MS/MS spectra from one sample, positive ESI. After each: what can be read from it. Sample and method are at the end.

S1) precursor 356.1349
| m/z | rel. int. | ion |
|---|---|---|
| 85.0286 | 6 | C4H5O2+ |
| 116.0707 | 5 | C5H10NO2+ |
| 121.0649 | 80 | C8H9O+ |
| 138.0915 | 26 | C8H12NO+ |
| 141.0183 | 7 | C6H5O4+ |
| 180.0670 | 11 |  |
| 180.1021 | 100 | C10H14NO2+ (C6H8O6 lost) |
| 181.1057 | 4 |  |
-> C16H22NO8+; most likely C16H21NO8 as [M+H]+. No structure assigned. Confidence 1.00. Eluted at 52 s.
Chance of each structure for C16H21NO8 [M+H]+: CC(=O)NCCc1ccc(OC2OC(C(=O)O)C(O)C(O)C2O)cc1 (in silico) 0.21; other 0.79

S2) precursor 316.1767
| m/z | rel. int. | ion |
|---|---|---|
| 60.0813 | 13 | C3H10N+ |
| 81.0701 | 10 | C6H9+ |
| 85.0286 | 98 | C4H5O2+ |
| 95.0492 | 4 | C6H7O+ |
| 109.0649 | 17 | C7H9O+ |
| 127.0755 | 10 | C7H11O2+ (C8H15NO4 lost) |
| 137.0599 | 52 | C8H9O2+ (C7H17NO4 lost) |
| 139.0868 | 8 |  |
| 141.0548 | 5 | C7H9O3+ (C8H17NO3 lost) |
| 144.1021 | 6 | C7H14NO2+ (C8H12O4 lost) |
| 152.0567 | 5 |  |
| 154.0865 | 4 | C8H12NO2+ (C7H14O4 lost) |
| 155.0705 | 31 | C8H11O3+ (C7H15NO3 lost) |
| 173.0811 | 21 | C8H13O4+ (C7H13NO2 lost) |
| 203.0232 | 7 |  |
| 211.1081 | 5 |  |
| 221.0334 | 4 |  |
| 239.0920 | 10 | C12H15O5+ (C3H11NO lost) |
| 257.1019 | 16 | C12H17O6+ (C3H9N lost) |
| 316.1755 | 100 | precursor |
-> Fragments are those of a acylcarnitine. Mass fits CAR 8:2;O2, C15H25NO6, as [M+H]+. Eluted at 52 s.

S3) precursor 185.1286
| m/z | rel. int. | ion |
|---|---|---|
| 98.0602 | 7 | C5H8NO+ (C4H9NO lost) |
| 100.0758 | 7 | C5H10NO+ (C4H7NO lost) |
| 125.1075 | 26 | C7H13N2+ (C2H4O2 lost) |
| 126.0914 | 100 | C7H12NO+ (C2H5NO lost) |
| 143.1181 | 14 | C7H15N2O+ (C2H2O lost) |
| 185.1286 | 19 | precursor |
-> Composition C9H17N2O2+; not identified further. Confidence 1.00. Eluted at 37 s.

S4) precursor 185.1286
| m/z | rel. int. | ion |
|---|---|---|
| 98.0602 | 6 | C5H8NO+ (C4H9NO lost) |
| 100.0758 | 7 | C5H10NO+ (C4H7NO lost) |
| 125.1075 | 25 | C7H13N2+ (C2H4O2 lost) |
| 126.0915 | 100 | C7H12NO+ (C2H5NO lost) |
| 143.1181 | 15 | C7H15N2O+ (C2H2O lost) |
| 185.1287 | 20 | precursor |
-> Composition C9H17N2O2+; not identified further. Class: Pyrrolidines. Confidence 1.00. Eluted at 48 s.

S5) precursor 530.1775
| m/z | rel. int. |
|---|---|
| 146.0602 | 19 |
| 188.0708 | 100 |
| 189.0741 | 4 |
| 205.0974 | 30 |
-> Not annotated. Eluted at 57 s.

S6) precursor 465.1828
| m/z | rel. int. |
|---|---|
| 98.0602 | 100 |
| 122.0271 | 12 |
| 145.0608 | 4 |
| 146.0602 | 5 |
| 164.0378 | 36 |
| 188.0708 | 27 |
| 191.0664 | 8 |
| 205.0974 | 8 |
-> No confident match or formula. Eluted at 60 s.

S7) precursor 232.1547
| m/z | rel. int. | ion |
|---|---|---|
| 60.0813 | 10 | C3H10N+ (C8H12O4 lost) |
| 85.0286 | 100 | C4H5O2+ (C7H17NO2 lost) |
| 130.0500 | 6 | C5H8NO3+ (C6H14O lost) |
| 173.0811 | 19 | C8H13O4+ (C3H9N lost) |
| 232.1546 | 40 | precursor |
-> [M+H]+ of CAR 4:0, C11H21NO4 (rule-based lipid annotation). Eluted at 56 s.

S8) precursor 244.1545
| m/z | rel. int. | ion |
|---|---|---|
| 60.0813 | 6 | C3H10N+ (C9H12O4 lost) |
| 83.0494 | 11 | C5H7O+ (C7H15NO3 lost) |
| 84.0810 | 45 | C5H10N+ (C7H12O4 lost) |
| 85.0287 | 100 | C4H5O2+ (C8H17NO2 lost) |
| 86.0967 | 14 | C5H12N+ (C7H10O4 lost) |
| 102.0916 | 6 | C5H12NO+ (C7H10O3 lost) |
| 129.1024 | 4 |  |
| 140.1072 | 31 | C8H14NO+ (C4H8O3 lost) |
| 164.0710 | 5 | C9H10NO2+ (C3H12O2 lost) |
| 185.0811 | 28 | C9H13O4+ (C3H9N lost) |
| 203.0229 | 8 |  |
| 221.0334 | 4 |  |
| 244.1546 | 41 | precursor |
-> CAR 5:1, C12H21NO4, [M+H]+; acylcarnitine by its class-specific fragments. Eluted at 58 s.

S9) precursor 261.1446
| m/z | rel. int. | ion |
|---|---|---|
| 84.0446 | 32 | C4H6NO+ (C7H15NO4 lost) |
| 84.0810 | 6 |  |
| 86.0966 | 100 | C5H12N+ (C6H9NO5 lost) |
| 98.0602 | 31 |  |
| 121.0650 | 5 |  |
| 122.0271 | 6 |  |
| 130.0501 | 15 | C5H8NO3+ (C6H13NO2 lost) |
| 132.1021 | 60 | C6H14NO2+ (C5H7NO3 lost) |
| 198.1126 | 17 | C10H16NO3+ (CH5NO2 lost) |
| 244.1181 | 13 | C11H18NO5+ (NH3 lost) |
| 261.1454 | 14 | precursor |
-> C11H20N2O5, [M+H]+: gamma-Glutamylleucine or an isomer (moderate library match). CC(C)CC(N=C(O)CCC(N)C(=O)O)C(=O)O. Eluted at 54 s.

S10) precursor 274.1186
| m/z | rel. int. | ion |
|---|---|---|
| 85.0286 | 5 |  |
| 91.0543 | 9 | C7H7+ benzyl/tropylium |
| 110.0714 | 100 | C5H8N3+ histidine immonium |
| 156.0771 | 53 | C6H10N3O2+ from *NC(Cc1cnc[nH]1)C(=O)O |
| 228.1135 | 23 | C13H14N3O+ (CH2O2 lost) |
| 274.1187 | 24 | precursor |
-> [M+H]+ of C14H15N3O3; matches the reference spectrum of C(=O)(O)C(Cc1cnc[nH]1)NC(=O)Cc1ccccc1. Eluted at 53 s.

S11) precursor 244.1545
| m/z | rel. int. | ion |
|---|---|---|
| 56.9652 | 5 |  |
| 60.0813 | 20 | C3H10N+ (C9H12O4 lost) |
| 69.0703 | 15 | C5H9+ (C7H13NO4 lost) |
| 70.0655 | 6 | C4H8N+ (C8H14O4 lost) |
| 83.0494 | 10 | C5H7O+ (C7H15NO3 lost) |
| 84.0810 | 28 | C5H10N+ (C7H12O4 lost) |
| 84.9598 | 8 |  |
| 85.0286 | 100 | C4H5O2+ (C8H17NO2 lost) |
| 86.0967 | 14 | C5H12N+ (C7H10O4 lost) |
| 87.0807 | 6 | C5H11O+ (C7H11NO3 lost) |
| 97.0285 | 6 | C5H5O2+ (C7H17NO2 lost) |
| 102.0916 | 5 | C5H12NO+ (C7H10O3 lost) |
| 114.0663 | 23 |  |
| 132.0653 | 5 | C5H10NO3+ (C7H12O lost) |
| 132.0767 | 5 |  |
| 138.0916 | 13 | C8H12NO+ (C4H10O3 lost) |
| 140.1072 | 22 | C8H14NO+ (C4H8O3 lost) |
| 159.0297 | 6 |  |
| 164.0708 | 6 | C9H10NO2+ (C3H12O2 lost) |
| 170.0565 | 13 |  |
| 181.0835 | 10 |  |
| 185.0811 | 28 | C9H13O4+ (C3H9N lost) |
| 193.0387 | 12 |  |
| 201.1233 | 5 |  |
| 203.0226 | 18 |  |
| 211.0491 | 6 |  |
| 221.0350 | 9 |  |
| 244.1542 | 41 | precursor |
-> Lipid: CAR 5:1 (C12H21NO4, [M+H]+). Eluted at 42 s.

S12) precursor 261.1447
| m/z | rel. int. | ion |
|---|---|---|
| 69.0703 | 4 |  |
| 76.0760 | 39 |  |
| 84.0447 | 32 | C4H6NO+ (C7H15NO4 lost) |
| 86.0966 | 100 | C5H12N+ (C6H9NO5 lost) |
| 98.0602 | 17 |  |
| 121.0650 | 4 |  |
| 130.0501 | 17 | C5H8NO3+ (C6H13NO2 lost) |
| 132.1021 | 63 | C6H14NO2+ (C5H7NO3 lost) |
| 170.1177 | 4 | C9H16NO2+ (C2H5NO3 lost) |
| 198.1127 | 17 | C10H16NO3+ (CH5NO2 lost) |
| 244.1184 | 11 | C11H18NO5+ (NH3 lost) |
| 261.1462 | 13 | precursor |
-> Formula C11H20N2O5, ion [M+H]+. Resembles gamma-Glutamylleucine (CC(C)CC(N=C(O)CCC(N)C(=O)O)C(=O)O) but not peak for peak; possibly an isomer. Eluted at 43 s.

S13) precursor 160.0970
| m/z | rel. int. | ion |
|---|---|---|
| 57.0704 | 100 | C4H9+ (C3H5NO3 lost) |
| 72.0811 | 50 | C4H10N+ (C3H4O3 lost) |
| 76.0396 | 35 | C2H6NO2+ (C5H8O lost) |
| 85.0650 | 16 | C5H9O+ (C2H5NO2 lost) |
| 113.9638 | 6 |  |
| 114.0915 | 18 | C6H12NO+ (CH2O2 lost) |
| 118.0652 | 4 |  |
| 118.0863 | 13 | C5H12NO2+ (C2H2O lost) |
| 132.0809 | 8 |  |
-> C7H14NO3+; most likely C7H13NO3 as [M+H]+. No structure assigned. Confidence 0.99. Eluted at 59 s.
Chance of each structure for C7H13NO3 [M+H]+: Gly-C5:0, CCCCC(=O)NCC(=O)O 0.18; Isovalerylglycine, CC(C)CC(=O)NCC(=O)O 0.08; other 0.74

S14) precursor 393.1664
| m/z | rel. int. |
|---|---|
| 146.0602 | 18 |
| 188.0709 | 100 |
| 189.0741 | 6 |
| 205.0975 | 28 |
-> Unknown. Eluted at 56 s.

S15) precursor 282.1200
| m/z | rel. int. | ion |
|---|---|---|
| 70.0291 | 33 | C3H4NO+ |
| 74.0240 | 10 | C2H4NO2+ |
| 84.0446 | 8 | C4H6NO+ (C7H10N4O3 lost) |
| 107.0493 | 8 | C7H7O+ (C4H9N5O3 lost) |
| 114.0664 | 4 | C4H8N3O+ (C7H8N2O3 lost) |
| 120.0423 | 4 |  |
| 120.0809 | 100 | C8H10N+ (C3H6N4O4 lost) |
| 121.0844 | 17 |  |
| 130.0501 | 34 | C5H8NO3+ (C6H8N4O lost) |
| 150.0776 | 4 | C6H8N5+ (C5H8O4 lost) |
| 152.0709 | 6 | C8H10NO2+ (C3H6N4O2 lost) |
| 166.0865 | 38 | C9H12NO2+ (C2H4N4O2 lost) |
| 167.0901 | 8 |  |
| 186.0198 | 5 |  |
| 189.1025 | 4 |  |
| 235.1080 | 33 |  |
| 236.1118 | 8 |  |
-> C11H16N5O4+; most likely C11H15N5O4 as [M+H]+. No structure assigned. Confidence 0.76. Eluted at 55 s.

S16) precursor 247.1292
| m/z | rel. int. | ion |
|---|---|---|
| 70.0292 | 25 | C3H4NO+ (C7H15NO4 lost) |
| 74.0240 | 15 | C2H4NO2+ (C8H15NO3 lost) |
| 84.0446 | 9 | C4H6NO+ (C6H13NO4 lost) |
| 86.0966 | 100 | C5H12N+ (C5H7NO5 lost) |
| 88.0395 | 14 | C3H6NO2+ (C7H13NO3 lost) |
| 91.0544 | 16 | C7H7+ (C3H12N2O5 lost) |
| 107.0493 | 14 | C7H7O+ (C3H12N2O4 lost) |
| 129.0660 | 13 | C5H9N2O2+ (C5H10O3 lost) |
| 132.1021 | 45 | C6H14NO2+ (C4H5NO3 lost) |
| 135.0442 | 9 | C8H7O2+ (C2H12N2O3 lost) |
| 136.0759 | 5 | C8H10NO+ (C2H9NO4 lost) |
| 153.0549 | 5 | C8H9O3+ (C2H10N2O2 lost) |
| 155.1181 | 10 | C8H15N2O+ (C2H4O4 lost) |
| 166.0866 | 8 | C9H12NO2+ (CH7NO3 lost) |
| 171.0654 | 11 | C8H11O4+ (C2H8N2O lost) |
| 183.1130 | 7 | C9H15N2O2+ (CH2O2 + H2O lost) |
| 188.0709 | 6 |  |
| 201.1235 | 66 | C9H17N2O3+ (CH2O2 lost) |
| 212.0921 | 6 | C10H14NO4+ (H2O + NH3 lost) |
| 229.1186 | 4 | C10H17N2O4+ (H2O lost) |
| 231.0688 | 18 |  |
| 247.1290 | 15 | precursor |
-> C10H19N2O5+; most likely C10H18N2O5 as [M+H]+. No structure assigned. Confidence 0.94. Eluted at 56 s.
Chance of each structure for C10H18N2O5 [M+H]+: beta-Aspartylleucine, CC(C)CC(NC(=O)CC(N)C(=O)O)C(=O)O 0.43; Asp-Ile, CCC(C)C(NC(=O)C(N)CC(=O)O)C(=O)O 0.03; other 0.54

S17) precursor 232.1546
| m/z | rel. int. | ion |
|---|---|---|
| 60.0813 | 10 | C3H10N+ (C8H12O4 lost) |
| 85.0286 | 100 | C4H5O2+ (C7H17NO2 lost) |
| 173.0810 | 19 | C8H13O4+ (C3H9N lost) |
| 232.1546 | 37 | precursor |
-> C11H22NO4, seen as [M]+: CAR 4:0. Eluted at 45 s.

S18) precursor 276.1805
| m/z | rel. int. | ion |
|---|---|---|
| 60.0813 | 12 | C3H10N+ |
| 69.0703 | 7 | C5H9+ |
| 85.0286 | 100 | C4H5O2+ (C9H21NO3 lost) |
| 103.0391 | 8 | C4H7O3+ (C9H19NO2 lost) |
| 110.0714 | 5 |  |
| 115.0755 | 9 | C6H11O2+ (C7H15NO3 lost) |
| 128.0707 | 12 | C6H10NO2+ (C7H16O3 lost) |
| 145.0497 | 12 | C6H9O4+ (C7H17NO lost) |
| 217.1075 | 9 | C10H17O5+ (C3H9N lost) |
| 276.1805 | 67 | precursor |
-> Fragments are those of a acylcarnitine. Mass fits CAR 6:0;O, C13H25NO5, as [M+H]+. Eluted at 59 s.

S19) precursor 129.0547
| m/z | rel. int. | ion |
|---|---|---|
| 55.0548 | 100 | C4H7+ (C2H2O3 lost) |
| 56.9654 | 7 |  |
| 59.0497 | 21 | C3H7O+ (C3H2O2 lost) |
| 69.0339 | 93 | C4H5O+ (C2H4O2 lost) |
| 69.0703 | 4 |  |
| 71.0495 | 5 | C4H7O+ (C2H2O2 lost) |
| 83.0494 | 60 | C5H7O+ (CH2O2 lost) |
| 83.0604 | 15 |  |
| 83.0857 | 4 |  |
| 84.0446 | 49 |  |
| 84.0810 | 6 |  |
| 87.0443 | 5 | C4H7O2+ (C2H2O lost) |
| 101.0599 | 24 | C5H9O2+ (CO lost) |
| 111.0442 | 33 | C6H7O2+ (H2O lost) |
| 129.0549 | 32 | precursor |
-> Composition C6H9O3+; not identified further. Possibly formed in the source. Confidence 1.00. Eluted at 49 s.

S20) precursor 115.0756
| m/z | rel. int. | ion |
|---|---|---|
| 55.0548 | 5 | C4H7+ (C2H4O2 lost) |
| 69.0703 | 100 | C5H9+ (CH2O2 lost) |
| 72.0812 | 12 |  |
| 73.0651 | 15 | C4H9O+ (C2H2O lost) |
| 97.0650 | 7 | C6H9O+ (H2O lost) |
| 115.0755 | 7 | precursor |
-> C6H11O2+; most likely C6H10O2 as [M+H]+. No structure assigned. Confidence 0.98. Eluted at 55 s.
Chance of each structure for C6H10O2 [M+H]+: Caprolactone, O=C1CCCCCO1 0.27; 5-Hexanolide, CC1CCCC(=O)O1 0.05; Gamma-Caprolactone, CCC1CCC(=O)O1 0.04; other 0.64

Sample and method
Organism: Homo sapiens
Mass spectrometer: Q Exactive
Method: C18 positive ESI, Q Exactive
Extract: methanol
Clinical group: healthy
Material: urine
Title: Amerindians UrbanizationGradient
Repository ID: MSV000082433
